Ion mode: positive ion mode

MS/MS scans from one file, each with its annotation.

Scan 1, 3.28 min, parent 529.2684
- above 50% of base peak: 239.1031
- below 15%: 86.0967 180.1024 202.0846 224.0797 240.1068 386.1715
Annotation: No annotation.

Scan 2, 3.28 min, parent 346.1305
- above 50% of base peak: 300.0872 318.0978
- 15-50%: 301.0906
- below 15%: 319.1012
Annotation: C18H20NO6+; most likely C18H19NO6 as [M+H]+. No structure assigned. Confidence 0.95.
Annotated peaks: 318.0978 C16H16NO6+ (C2H4 lost); 300.0872 C16H14NO5+ (C2H6O lost)

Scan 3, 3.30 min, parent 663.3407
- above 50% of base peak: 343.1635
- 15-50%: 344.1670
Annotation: No annotation.

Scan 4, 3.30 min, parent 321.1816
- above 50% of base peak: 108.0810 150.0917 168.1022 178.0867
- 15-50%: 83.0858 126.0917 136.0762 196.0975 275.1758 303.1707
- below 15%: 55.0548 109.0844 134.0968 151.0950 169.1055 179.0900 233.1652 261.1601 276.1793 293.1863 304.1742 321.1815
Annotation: The ion is C17H25N2O4+. Confidence 1.00.
Annotated peaks: 321.1815 C17H25N2O4+ (precursor); 303.1707 C17H23N2O3+ (H2O lost); 293.1863 C16H25N2O3+ (CO lost); 275.1758 C16H23N2O2+ (CH2O2 lost); 261.1601 C15H21N2O2+ (C2H4O2 lost); 233.1652 C14H21N2O+ (C3H4O3 lost); 196.0975 C10H14NO3+; 178.0867 C10H12NO2+; 168.1022 C9H14NO2+; 150.0917 C9H12NO+; 136.0762 C8H10NO+; 134.0968 C9H12N+; 126.0917 C7H12NO+; 108.0810 C7H10N+; 83.0858 C6H11+; 55.0548 C4H7+

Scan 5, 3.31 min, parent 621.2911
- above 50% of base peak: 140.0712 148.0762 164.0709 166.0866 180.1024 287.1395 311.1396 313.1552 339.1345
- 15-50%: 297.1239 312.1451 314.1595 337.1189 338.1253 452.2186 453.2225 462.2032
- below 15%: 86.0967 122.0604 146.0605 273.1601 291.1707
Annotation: C33H41N4O8+; most likely C33H40N4O8 as [M+H]+. No structure assigned. Confidence 0.97.
Annotated peaks: 462.2032 C26H28N3O5+; 452.2186 C25H30N3O5+; 339.1345 C19H19N2O4+; 338.1253 C16H20NO7+; 337.1189 C19H17N2O4+; 313.1552 C18H21N2O3+; 311.1396 C18H19N2O3+; 297.1239 C17H17N2O3+; 291.1707 C16H23N2O3+; 287.1395 C16H19N2O3+; 273.1601 C16H21N2O2+; 180.1024 C10H14NO2+; 166.0866 C9H12NO2+; 164.0709 C9H10NO2+; 148.0762 C9H10NO+; 146.0605 C9H8NO+; 140.0712 C7H10NO2+; 122.0604 C7H8NO+; 86.0967 C5H12N+

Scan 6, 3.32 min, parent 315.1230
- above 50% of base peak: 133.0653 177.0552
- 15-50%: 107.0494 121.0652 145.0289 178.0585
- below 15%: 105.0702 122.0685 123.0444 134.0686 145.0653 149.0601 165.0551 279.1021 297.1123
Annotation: The ion is C18H19O5+. Confidence 1.00.
Annotated peaks: 297.1123 C18H17O4+ (H2O lost); 279.1021 C18H15O3+ (2 H2O lost); 177.0552 C10H9O3+; 165.0551 C9H9O3+; 149.0601 C9H9O2+; 145.0653 C10H9O+; 145.0289 C9H5O2+; 133.0653 C9H9O+; 123.0444 C7H7O2+; 121.0652 C8H9O+; 107.0494 C7H7O+; 105.0702 C8H9+

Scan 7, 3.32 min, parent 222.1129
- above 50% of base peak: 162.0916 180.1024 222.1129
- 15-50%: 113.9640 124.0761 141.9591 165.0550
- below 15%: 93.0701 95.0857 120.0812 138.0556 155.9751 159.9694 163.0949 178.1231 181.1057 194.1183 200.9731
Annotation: The ion is C12H16NO3+. Confidence 0.96.
Annotated peaks: 222.1129 C12H16NO3+ (precursor); 194.1183 C11H16NO2+ (CO lost); 180.1024 C10H14NO2+ (C2H2O lost); 178.1231 C11H16NO+ (CO2 lost); 165.0550 C9H9O3+ (C3H7N lost); 162.0916 C10H12NO+ (C2H4O2 lost); 138.0556 C7H8NO2+ (C5H8O lost); 124.0761 C7H10NO+ (C5H6O2 lost); 120.0812 C8H10N+; 95.0857 C7H11+; 93.0701 C7H9+

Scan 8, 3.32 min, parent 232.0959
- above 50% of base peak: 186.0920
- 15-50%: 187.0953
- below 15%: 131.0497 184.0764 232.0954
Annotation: Not annotated.

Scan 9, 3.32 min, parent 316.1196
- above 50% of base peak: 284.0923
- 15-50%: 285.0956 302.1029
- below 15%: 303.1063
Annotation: C17H18NO5+; most likely C17H17NO5 as [M+H]+. No structure assigned. Confidence 0.98.
Annotated peaks: 302.1029 C16H16NO5+ (CH2 lost); 284.0923 C16H14NO4+ (CH4O lost)

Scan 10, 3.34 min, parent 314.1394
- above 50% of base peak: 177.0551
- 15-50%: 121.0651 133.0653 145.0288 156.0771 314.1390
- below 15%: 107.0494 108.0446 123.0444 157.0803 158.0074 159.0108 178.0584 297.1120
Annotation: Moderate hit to feruloyltyramine, COc1cc(C=CC(=O)NCCc2ccc(O)cc2)ccc1O; C18H19NO4 as [M+H]+. The formula is firmer than the structure.
Annotated peaks: 314.1390 C18H20NO4+ (precursor); 177.0551 C10H9O3+; 145.0288 C9H5O2+; 121.0651 C8H9O+

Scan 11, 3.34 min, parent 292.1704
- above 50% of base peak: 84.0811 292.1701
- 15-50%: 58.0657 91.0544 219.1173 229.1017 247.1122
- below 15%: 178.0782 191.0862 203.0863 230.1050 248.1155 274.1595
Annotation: C20H22NO+; most likely C20H21NO as [M+H]+. No structure assigned. Class: Dibenzocycloheptenes. Confidence 0.91.
Annotated peaks: 292.1701 C20H22NO+ (precursor); 274.1595 C20H20N+ (H2O lost); 247.1122 C18H15O+ (C2H7N lost); 229.1017 C18H13+ (C2H9NO lost); 219.1173 C17H15+ (C3H7NO lost); 203.0863 C16H11+ (C4H11NO lost); 191.0862 C15H11+; 178.0782 C14H10+•; 91.0544 C7H7+; 84.0811 C5H10N+; 58.0657 C3H8N+
Chance of each structure for C20H21NO [M+H]+: CN(C)CCC=C1c2ccccc2C2OC2c2ccccc21 0.24; CN(C)CCC=C1c2ccccc2CC(=O)c2ccccc21 (in silico) 0.14; other 0.62

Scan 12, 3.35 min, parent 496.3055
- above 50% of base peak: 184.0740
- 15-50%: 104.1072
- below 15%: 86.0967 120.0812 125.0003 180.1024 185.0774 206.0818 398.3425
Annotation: [M+H]+ of PC 15:0, C23H46NO8P. Confidence 0.92.
Annotated peaks: 206.0818 C11H12NO3+; 184.0740 C5H15NO4P+; 180.1024 C10H14NO2+; 125.0003 C2H6O4P+; 120.0812 C8H10N+; 104.1072 C5H14NO+; 86.0967 C5H12N+

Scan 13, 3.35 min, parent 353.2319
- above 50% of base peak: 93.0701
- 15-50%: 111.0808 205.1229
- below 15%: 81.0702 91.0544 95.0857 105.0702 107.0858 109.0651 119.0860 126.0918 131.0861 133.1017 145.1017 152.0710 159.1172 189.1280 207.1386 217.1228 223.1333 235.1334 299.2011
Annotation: The ion is C20H33O5+. Confidence 1.00.
Annotated peaks: 299.2011 C20H27O2+ (3 H2O lost); 235.1334 C14H19O3+; 223.1333 C13H19O3+; 207.1386 C13H19O2+; 205.1229 C13H17O2+; 189.1280 C13H17O+; 159.1172 C12H15+; 145.1017 C11H13+; 133.1017 C10H13+; 131.0861 C10H11+; 119.0860 C9H11+; 111.0808 C7H11O+; 109.0651 C7H9O+; 107.0858 C8H11+; 105.0702 C8H9+; 95.0857 C7H11+; 93.0701 C7H9+; 91.0544 C7H7+; 81.0702 C6H9+

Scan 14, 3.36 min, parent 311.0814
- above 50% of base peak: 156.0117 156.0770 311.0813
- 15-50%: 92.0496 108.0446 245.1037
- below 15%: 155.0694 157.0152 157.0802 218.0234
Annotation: Putatively Sulfadimethoxine (C12H14N4O4S, [M+H]+): COc1cc(NS(=O)(=O)c2ccc(N)cc2)nc(OC)n1 The spectrum does not separate it from Sulfadoxine (COc1ncnc(NS(=O)(=O)c2ccc(N)cc2)c1OC).
Annotated peaks: 311.0813 C12H15N4O4S+ (precursor); 245.1037 C12H13N4O2+ (H2O2S lost); 218.0234 C6H8N3O4S+ (C6H7N lost); 156.0770 C6H10N3O2+; 156.0117 C6H6NO2S+; 108.0446 C6H6NO+; 92.0496 C6H6N+

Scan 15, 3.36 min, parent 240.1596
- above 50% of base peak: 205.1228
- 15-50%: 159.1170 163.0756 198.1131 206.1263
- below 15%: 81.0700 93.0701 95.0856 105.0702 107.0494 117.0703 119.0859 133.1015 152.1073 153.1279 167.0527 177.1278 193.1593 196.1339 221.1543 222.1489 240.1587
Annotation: The ion is C13H22NO3+. Confidence 1.00.
Annotated peaks: 240.1587 C13H22NO3+ (precursor); 222.1489 C13H20NO2+ (H2O lost); 205.1228 C13H17O2+ (H2O + NH3 lost); 198.1131 C10H16NO3+ (C3H6 lost); 196.1339 C11H18NO2+ (C2H4O lost); 177.1278 C12H17O+ (CH5NO2 lost); 163.0756 C10H11O2+ (C3H11NO lost); 159.1170 C12H15+ (CH7NO3 lost); 153.1279 C10H17O+ (C3H5NO2 lost); 152.1073 C9H14NO+ (C4H8O2 lost); 133.1015 C10H13+; 119.0859 C9H11+; 117.0703 C9H9+; 107.0494 C7H7O+; 105.0702 C8H9+; 95.0856 C7H11+; 93.0701 C7H9+; 81.0700 C6H9+

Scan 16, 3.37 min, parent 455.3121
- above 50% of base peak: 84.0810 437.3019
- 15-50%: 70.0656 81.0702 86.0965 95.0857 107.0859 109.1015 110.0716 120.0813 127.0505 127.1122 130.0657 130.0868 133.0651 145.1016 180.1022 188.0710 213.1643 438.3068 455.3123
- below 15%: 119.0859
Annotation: Tentative composition C24H43N2O6+. Confidence 0.63.
Annotated peaks: 455.3123 C24H43N2O6+ (precursor); 437.3019 C24H41N2O5+ (H2O lost); 213.1643 C16H21+; 188.0710 C11H10NO2+; 180.1022 C10H14NO2+; 145.1016 C11H13+; 133.0651 C9H9O+; 130.0868 C6H12NO2+; 130.0657 C9H8N+; 127.1122 C8H15O+; 127.0505 C5H7N2O2+; 120.0813 C8H10N+; 119.0859 C9H11+; 109.1015 C8H13+; 107.0859 C8H11+; 95.0857 C7H11+; 86.0965 C5H12N+; 84.0810 C5H10N+; 81.0702 C6H9+; 70.0656 C4H8N+

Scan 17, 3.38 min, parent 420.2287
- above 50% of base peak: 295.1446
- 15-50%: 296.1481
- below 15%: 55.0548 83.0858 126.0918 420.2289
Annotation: C25H30N3O3+; most likely C25H29N3O3 as [M+H]+. No structure assigned. Confidence 0.70.
Annotated peaks: 420.2289 C25H30N3O3+ (precursor); 295.1446 C18H19N2O2+; 126.0918 C7H12NO+; 83.0858 C6H11+; 55.0548 C4H7+

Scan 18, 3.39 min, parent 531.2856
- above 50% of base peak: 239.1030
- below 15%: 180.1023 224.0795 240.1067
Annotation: Not annotated.

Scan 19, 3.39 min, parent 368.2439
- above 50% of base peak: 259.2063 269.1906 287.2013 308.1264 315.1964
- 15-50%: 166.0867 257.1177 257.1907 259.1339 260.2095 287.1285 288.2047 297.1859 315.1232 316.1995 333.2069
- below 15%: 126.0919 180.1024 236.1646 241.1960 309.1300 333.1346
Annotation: The ion is C20H34NO5+. Confidence 1.00.
Annotated peaks: 333.2069 C20H29O4+ (H2O + NH3 lost); 315.1964 C20H27O3+ (2 H2O + NH3 lost); 297.1859 C20H25O2+ (H9NO3 lost); 287.2013 C19H27O2+ (CH7NO3 lost); 269.1906 C19H25O+ (CH9NO4 lost); 259.2063 C18H27O+; 257.1907 C18H25O+; 241.1960 C18H25+; 236.1646 C14H22NO2+; 180.1024 C10H14NO2+; 166.0867 C9H12NO2+

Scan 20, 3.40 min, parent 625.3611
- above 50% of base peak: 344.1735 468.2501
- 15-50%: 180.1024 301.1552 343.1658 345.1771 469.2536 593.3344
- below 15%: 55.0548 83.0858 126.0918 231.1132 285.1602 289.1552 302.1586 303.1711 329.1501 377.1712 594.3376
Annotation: C34H49N4O7+; most likely C34H48N4O7 as [M+H]+. No structure assigned. Class: Tetrapyrroles and derivatives. Confidence 0.97.
Annotated peaks: 593.3344 C33H45N4O6+ (CH4O lost); 468.2501 C26H34N3O5+; 377.1712 C19H25N2O6+; 344.1735 C19H24N2O4+•; 343.1658 C19H23N2O4+; 329.1501 C18H21N2O4+; 303.1711 C17H23N2O3+; 301.1552 C17H21N2O3+; 289.1552 C16H21N2O3+; 285.1602 C17H21N2O2+; 231.1132 C13H15N2O2+; 180.1024 C10H14NO2+; 126.0918 C7H12NO+; 83.0858 C6H11+; 55.0548 C4H7+

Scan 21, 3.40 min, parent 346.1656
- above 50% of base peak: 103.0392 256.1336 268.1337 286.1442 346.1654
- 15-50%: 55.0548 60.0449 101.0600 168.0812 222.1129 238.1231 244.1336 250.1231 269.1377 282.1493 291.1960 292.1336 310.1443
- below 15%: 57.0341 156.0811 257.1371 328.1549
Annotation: C19H24NO5+; most likely C19H23NO5 as [M+H]+. No structure assigned. Confidence 0.91.
Annotated peaks: 346.1654 C19H24NO5+ (precursor); 328.1549 C19H22NO4+ (H2O lost); 310.1443 C19H20NO3+ (2 H2O lost); 292.1336 C19H18NO2+ (3 H2O lost); 286.1442 C17H20NO3+ (C2H4O2 lost); 282.1493 C18H20NO2+ (CH2O2 + H2O lost); 268.1337 C17H18NO2+ (C2H6O3 lost); 256.1336 C16H18NO2+ (C3H6O3 lost); 250.1231 C17H16NO+ (C2H8O4 lost); 244.1336 C15H18NO2+; 238.1231 C16H16NO+; 222.1129 C12H16NO3+; 168.0812 C12H10N+; 156.0811 C11H10N+; 103.0392 C4H7O3+; 101.0600 C5H9O2+; 60.0449 C2H6NO+; 57.0341 C3H5O+; 55.0548 C4H7+

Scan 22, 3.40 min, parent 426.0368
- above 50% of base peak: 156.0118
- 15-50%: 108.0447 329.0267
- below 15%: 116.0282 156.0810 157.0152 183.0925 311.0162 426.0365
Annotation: C15H16N5O4S3+; most likely C15H15N5O4S3 as [M+H]+. No structure assigned. Class: Benzene and substituted derivatives. Confidence 1.00.
Annotated peaks: 426.0365 C15H16N5O4S3+ (precursor); 311.0162 C12H11N2O4S2+; 156.0810 C11H10N+; 156.0118 C6H6NO2S+; 116.0282 C3H6N3S+; 108.0447 C6H6NO+
Chance of each structure for C15H15N5O4S3 [M+H]+: Cc1nnc(NS(=O)(=O)c2ccc(NS(=O)(=O)c3ccc(N)cc3)cc2)s1 (in silico) 0.22; other 0.78

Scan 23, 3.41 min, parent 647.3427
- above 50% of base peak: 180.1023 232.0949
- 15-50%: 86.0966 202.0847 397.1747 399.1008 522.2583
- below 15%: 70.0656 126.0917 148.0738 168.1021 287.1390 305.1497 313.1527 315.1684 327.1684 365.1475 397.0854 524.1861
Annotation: C34H48N4NaO7+; most likely C34H48N4O7 as [M+Na]+. No structure assigned. This ion alone may not settle the call. Confidence 0.91.
Annotated peaks: 522.2583 C27H37N3NaO6+; 397.1747 C20H26N2NaO5+; 327.1684 C17H24N2NaO3+; 315.1684 C16H24N2NaO3+; 313.1527 C16H22N2NaO3+; 305.1497 C16H21N2O4+; 287.1390 C16H19N2O3+; 232.0949 C11H15NNaO3+; 202.0847 C10H13NNaO2+; 180.1023 C10H14NO2+; 168.1021 C9H14NO2+; 148.0738 C7H11NNaO+; 126.0917 C7H12NO+; 86.0966 C5H12N+; 70.0656 C4H8N+

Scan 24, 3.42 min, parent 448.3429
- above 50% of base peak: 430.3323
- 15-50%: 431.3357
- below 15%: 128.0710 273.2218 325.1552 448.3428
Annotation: The ion is C27H46NO4+. Class: Steroids and steroid derivatives. Confidence 1.00.
Annotated peaks: 448.3428 C27H46NO4+ (precursor); 430.3323 C27H44NO3+ (H2O lost); 273.2218 C19H29O+; 128.0710 C6H10NO2+

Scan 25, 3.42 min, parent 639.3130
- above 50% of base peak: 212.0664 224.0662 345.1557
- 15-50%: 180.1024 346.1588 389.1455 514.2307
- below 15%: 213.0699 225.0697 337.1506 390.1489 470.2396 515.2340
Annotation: Unknown.
